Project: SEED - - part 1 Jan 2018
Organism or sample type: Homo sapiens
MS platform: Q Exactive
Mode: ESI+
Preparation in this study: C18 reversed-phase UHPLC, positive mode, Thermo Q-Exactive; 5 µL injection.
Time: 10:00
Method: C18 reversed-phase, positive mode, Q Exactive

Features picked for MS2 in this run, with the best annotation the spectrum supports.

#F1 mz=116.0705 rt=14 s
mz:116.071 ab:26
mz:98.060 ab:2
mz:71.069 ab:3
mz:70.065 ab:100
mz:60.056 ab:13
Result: Ion formula C5H10NO2+; adduct and structure open. Likely class: Carboxylic acids and derivatives. May be an in-source fragment.

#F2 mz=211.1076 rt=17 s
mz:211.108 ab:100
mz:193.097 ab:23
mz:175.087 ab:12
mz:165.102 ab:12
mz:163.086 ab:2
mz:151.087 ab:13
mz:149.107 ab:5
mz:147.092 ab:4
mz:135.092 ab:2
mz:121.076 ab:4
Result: Ion formula C10H15N2O3+; adduct and structure open.

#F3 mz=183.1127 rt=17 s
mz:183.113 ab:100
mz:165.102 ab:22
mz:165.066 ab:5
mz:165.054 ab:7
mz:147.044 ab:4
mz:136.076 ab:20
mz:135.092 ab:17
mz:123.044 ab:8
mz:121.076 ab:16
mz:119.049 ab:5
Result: Likely formula C9H14N2O2 ([M+H]+, ion C9H15N2O2+).

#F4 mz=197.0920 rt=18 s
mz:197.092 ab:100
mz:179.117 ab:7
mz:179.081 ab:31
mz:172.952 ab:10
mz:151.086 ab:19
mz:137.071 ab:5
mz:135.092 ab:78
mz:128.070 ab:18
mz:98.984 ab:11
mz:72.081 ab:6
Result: Ion formula C9H13N2O3+; adduct and structure open.
Structure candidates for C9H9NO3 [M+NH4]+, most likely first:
- O=C(O)CCC(=O)c1cccnc1: 0.14
- not listed: 0.86

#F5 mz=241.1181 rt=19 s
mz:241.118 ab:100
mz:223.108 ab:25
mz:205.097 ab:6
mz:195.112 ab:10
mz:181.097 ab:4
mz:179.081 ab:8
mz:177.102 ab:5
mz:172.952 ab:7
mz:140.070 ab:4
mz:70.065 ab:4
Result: Likely formula C11H16N2O4 ([M+H]+, ion C11H17N2O4+).

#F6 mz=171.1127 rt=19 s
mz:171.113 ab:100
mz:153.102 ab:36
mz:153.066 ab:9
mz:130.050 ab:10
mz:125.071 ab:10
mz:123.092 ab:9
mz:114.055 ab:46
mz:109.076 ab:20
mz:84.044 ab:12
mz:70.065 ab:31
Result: Ion formula C8H15N2O2+; adduct and structure open.

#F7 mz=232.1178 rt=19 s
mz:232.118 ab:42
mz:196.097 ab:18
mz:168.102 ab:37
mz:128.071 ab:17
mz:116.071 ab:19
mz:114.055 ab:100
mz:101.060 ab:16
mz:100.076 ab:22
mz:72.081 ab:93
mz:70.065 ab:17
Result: Ion formula C10H18NO5+; adduct and structure open.

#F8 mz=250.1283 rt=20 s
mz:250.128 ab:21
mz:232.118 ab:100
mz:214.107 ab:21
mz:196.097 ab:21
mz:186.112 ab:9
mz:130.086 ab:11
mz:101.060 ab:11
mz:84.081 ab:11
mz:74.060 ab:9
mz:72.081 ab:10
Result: Likely formula C10H19NO6 ([M+H]+, ion C10H20NO6+).
Structure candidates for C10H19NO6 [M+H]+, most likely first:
- CC(C)C(NCC1(O)OCC(O)C1O)C(=O)O (in silico): 0.12
- CC(C)C(NCC(=O)C(O)C(O)CO)C(=O)O: 0.08
- not listed: 0.80

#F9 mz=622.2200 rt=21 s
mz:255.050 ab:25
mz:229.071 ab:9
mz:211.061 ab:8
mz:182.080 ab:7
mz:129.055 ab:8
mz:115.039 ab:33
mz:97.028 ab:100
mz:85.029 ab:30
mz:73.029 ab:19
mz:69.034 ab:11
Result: Likely formula C22H36O19 ([M+NH4]+, ion C22H40NO19+). Likely class: Organooxygen compounds.

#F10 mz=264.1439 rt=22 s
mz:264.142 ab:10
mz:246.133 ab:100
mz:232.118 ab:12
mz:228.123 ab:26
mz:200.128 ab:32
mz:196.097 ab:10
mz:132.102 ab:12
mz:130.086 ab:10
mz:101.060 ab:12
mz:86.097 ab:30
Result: Likely formula C11H21NO6 ([M+H]+, ion C11H22NO6+).

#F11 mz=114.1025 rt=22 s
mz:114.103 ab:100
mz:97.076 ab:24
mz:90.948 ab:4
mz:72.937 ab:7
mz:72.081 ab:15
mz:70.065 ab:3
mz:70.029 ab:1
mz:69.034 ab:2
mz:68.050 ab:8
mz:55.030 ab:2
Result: Likely formula C5H11N3 ([M+H]+, ion C5H12N3+).
Structure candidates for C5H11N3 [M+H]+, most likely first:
- 2-but-3-enylguanidine, C=CCCN=C(N)N: 0.05
- pyrrolidine-1-carboximidamide, N=C(N)N1CCCC1: 0.05
- 4,5,6,7-tetrahydro-1H-1,3-diazepin-2-amine, NC1=NCCCCN1: 0.03
- not listed: 0.87

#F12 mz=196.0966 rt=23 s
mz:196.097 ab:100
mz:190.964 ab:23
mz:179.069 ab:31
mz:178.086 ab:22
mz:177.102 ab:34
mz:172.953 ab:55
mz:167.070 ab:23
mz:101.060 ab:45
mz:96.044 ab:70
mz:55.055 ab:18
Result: Ion formula C10H14NO3+; adduct and structure open.
